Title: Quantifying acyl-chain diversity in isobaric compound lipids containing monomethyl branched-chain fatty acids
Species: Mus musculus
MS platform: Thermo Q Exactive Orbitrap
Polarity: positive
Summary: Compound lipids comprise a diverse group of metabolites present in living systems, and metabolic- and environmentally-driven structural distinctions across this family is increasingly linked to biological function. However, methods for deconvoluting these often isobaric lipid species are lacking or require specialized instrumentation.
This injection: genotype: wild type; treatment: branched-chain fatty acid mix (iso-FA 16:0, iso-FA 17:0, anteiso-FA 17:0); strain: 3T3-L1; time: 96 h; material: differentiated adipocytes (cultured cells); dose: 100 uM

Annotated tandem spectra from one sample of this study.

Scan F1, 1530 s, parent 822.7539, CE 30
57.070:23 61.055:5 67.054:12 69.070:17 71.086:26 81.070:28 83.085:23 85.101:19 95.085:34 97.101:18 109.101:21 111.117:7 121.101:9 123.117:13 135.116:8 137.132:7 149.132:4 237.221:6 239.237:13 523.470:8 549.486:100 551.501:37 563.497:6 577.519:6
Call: [M+NH4]+ of TG 48:1, C51H96O6 (rule-based lipid annotation).

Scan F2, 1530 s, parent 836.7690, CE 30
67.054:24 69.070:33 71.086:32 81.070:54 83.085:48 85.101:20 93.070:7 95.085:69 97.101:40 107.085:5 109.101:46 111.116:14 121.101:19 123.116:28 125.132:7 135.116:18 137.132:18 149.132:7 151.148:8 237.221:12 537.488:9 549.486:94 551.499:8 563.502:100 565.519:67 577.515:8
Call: [M+NH4]+ of TG 49:1, C52H98O6 (rule-based lipid annotation). Only the total of carbons and double bonds is known.

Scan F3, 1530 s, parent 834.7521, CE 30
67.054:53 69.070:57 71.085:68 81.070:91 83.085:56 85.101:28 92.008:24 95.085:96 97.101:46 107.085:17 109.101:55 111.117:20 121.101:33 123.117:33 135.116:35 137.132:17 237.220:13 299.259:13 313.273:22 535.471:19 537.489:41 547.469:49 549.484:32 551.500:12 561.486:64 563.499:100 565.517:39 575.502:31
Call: Level 3: TG 49:2 | C52H96O6 | [M+NH4]+. Sum composition; the individual chains are not resolved.

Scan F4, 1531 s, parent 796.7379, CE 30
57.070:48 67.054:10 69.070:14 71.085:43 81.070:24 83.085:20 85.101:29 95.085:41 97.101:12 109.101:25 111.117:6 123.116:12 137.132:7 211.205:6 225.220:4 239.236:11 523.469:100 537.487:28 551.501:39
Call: [M+NH4]+ of TG 46:0, C49H94O6 (rule-based lipid annotation). Only the total of carbons and double bonds is known.

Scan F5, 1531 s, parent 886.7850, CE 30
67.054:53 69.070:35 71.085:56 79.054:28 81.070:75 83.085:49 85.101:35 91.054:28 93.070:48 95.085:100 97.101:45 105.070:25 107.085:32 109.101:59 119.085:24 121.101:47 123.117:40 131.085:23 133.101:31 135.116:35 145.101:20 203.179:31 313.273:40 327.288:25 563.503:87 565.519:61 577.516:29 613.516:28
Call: Best ion formula, uncertain: C56H104NO6+.

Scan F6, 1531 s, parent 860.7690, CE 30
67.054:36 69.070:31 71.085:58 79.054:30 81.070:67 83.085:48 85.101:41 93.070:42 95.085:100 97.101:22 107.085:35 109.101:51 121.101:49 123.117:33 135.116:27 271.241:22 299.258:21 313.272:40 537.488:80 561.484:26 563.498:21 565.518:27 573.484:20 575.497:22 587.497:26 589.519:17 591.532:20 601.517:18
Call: [M+NH4]+ of TG 51:3, C54H98O6 (rule-based lipid annotation).

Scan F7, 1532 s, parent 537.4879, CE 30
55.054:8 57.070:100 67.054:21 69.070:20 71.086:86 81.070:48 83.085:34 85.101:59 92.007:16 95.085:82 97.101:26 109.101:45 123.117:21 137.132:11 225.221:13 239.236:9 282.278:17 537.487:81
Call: The ion is C34H65O4+.

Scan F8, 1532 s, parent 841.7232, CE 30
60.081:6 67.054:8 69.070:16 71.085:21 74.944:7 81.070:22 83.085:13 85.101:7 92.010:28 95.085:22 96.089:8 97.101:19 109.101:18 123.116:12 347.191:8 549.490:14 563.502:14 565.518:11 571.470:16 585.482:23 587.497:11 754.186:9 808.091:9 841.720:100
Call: Best ion formula, uncertain: C52H98NaO6+.

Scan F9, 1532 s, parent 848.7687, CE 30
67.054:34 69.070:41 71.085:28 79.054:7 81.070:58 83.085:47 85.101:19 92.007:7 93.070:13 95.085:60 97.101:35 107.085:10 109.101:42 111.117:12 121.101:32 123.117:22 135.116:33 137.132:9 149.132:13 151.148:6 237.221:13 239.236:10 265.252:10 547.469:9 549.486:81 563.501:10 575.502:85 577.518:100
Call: Lipid: TG 50:2 (C53H98O6, [M+NH4]+). Sum composition; the individual chains are not resolved.

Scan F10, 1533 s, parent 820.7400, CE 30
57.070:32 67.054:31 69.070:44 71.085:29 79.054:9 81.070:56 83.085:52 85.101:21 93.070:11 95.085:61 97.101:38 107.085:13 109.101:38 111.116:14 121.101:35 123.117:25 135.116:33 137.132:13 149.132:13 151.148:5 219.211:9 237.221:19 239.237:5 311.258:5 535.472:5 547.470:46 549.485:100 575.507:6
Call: [M+NH4]+ of TG 48:2, C51H94O6 (rule-based lipid annotation).

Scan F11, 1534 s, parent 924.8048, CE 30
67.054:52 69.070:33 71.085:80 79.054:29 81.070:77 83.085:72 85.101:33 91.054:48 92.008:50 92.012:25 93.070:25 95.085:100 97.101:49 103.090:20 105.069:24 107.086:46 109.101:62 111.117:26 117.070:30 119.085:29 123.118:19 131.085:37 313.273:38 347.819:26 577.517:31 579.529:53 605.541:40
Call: The ion is C59H106NO6+. Class: Glycerolipids.

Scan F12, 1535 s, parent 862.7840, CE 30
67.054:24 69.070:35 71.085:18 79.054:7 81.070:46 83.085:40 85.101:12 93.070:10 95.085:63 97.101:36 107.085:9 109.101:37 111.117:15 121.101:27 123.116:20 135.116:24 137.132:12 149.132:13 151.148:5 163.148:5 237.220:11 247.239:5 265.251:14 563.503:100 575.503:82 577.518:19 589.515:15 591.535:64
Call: [M+NH4]+ of TG 51:2, C54H100O6 (rule-based lipid annotation).

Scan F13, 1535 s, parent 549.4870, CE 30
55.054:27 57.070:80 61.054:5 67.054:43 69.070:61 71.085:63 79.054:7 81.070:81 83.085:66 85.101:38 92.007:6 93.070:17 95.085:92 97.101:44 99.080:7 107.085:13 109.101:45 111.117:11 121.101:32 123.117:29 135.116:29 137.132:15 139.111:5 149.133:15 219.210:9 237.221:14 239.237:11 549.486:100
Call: The ion is C35H65O4+.

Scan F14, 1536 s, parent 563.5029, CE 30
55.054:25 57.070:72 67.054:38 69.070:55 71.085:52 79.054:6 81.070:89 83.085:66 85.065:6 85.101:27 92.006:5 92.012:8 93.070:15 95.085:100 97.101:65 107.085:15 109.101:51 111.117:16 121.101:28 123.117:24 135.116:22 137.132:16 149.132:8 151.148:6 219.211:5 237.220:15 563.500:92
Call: The ion is C36H67O4+.

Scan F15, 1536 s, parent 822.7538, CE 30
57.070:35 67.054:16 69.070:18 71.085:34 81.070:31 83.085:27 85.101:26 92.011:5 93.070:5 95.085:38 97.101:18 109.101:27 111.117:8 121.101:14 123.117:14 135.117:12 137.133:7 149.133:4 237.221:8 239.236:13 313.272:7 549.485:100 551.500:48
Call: [M+NH4]+ of TG 48:1, C51H96O6 (rule-based lipid annotation).

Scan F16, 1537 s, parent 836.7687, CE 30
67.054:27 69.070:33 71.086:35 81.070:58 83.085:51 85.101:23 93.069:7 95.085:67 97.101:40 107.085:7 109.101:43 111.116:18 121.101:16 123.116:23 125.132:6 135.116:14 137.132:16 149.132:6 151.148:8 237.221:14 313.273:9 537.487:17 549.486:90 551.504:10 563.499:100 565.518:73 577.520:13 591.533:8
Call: [M+NH4]+ of TG 49:1, C52H98O6 (rule-based lipid annotation).

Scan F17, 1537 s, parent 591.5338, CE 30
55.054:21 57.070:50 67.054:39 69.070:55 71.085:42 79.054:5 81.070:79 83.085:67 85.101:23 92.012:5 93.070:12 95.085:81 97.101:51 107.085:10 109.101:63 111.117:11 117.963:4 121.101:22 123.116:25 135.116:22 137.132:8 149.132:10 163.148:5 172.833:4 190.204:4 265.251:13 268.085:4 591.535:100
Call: The ion is C38H71O4+.

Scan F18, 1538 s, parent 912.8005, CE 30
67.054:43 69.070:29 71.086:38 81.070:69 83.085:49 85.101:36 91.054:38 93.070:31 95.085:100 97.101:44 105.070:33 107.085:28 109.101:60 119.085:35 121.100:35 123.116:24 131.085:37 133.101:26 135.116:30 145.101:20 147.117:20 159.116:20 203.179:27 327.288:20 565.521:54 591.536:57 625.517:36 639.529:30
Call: The ion is C58H106NO6+.

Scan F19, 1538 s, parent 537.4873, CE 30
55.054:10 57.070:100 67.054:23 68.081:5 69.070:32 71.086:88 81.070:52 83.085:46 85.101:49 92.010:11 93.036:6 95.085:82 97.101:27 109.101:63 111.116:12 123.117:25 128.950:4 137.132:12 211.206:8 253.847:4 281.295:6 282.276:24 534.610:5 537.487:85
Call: The ion is C34H65O4+.

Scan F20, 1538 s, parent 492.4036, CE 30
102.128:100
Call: Best ion formula, uncertain: C30H54NO4+.

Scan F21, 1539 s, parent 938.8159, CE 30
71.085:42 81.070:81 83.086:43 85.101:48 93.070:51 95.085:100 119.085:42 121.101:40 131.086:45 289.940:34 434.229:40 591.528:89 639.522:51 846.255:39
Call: The ion is C60H108NO6+.

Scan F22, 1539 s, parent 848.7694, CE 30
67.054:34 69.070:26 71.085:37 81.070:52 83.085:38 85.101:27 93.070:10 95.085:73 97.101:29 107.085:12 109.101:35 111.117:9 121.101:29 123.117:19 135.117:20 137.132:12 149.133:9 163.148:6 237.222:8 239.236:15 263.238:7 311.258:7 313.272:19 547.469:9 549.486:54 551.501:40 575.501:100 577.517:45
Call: Level 3: TG 50:2 | C53H98O6 | [M+NH4]+.
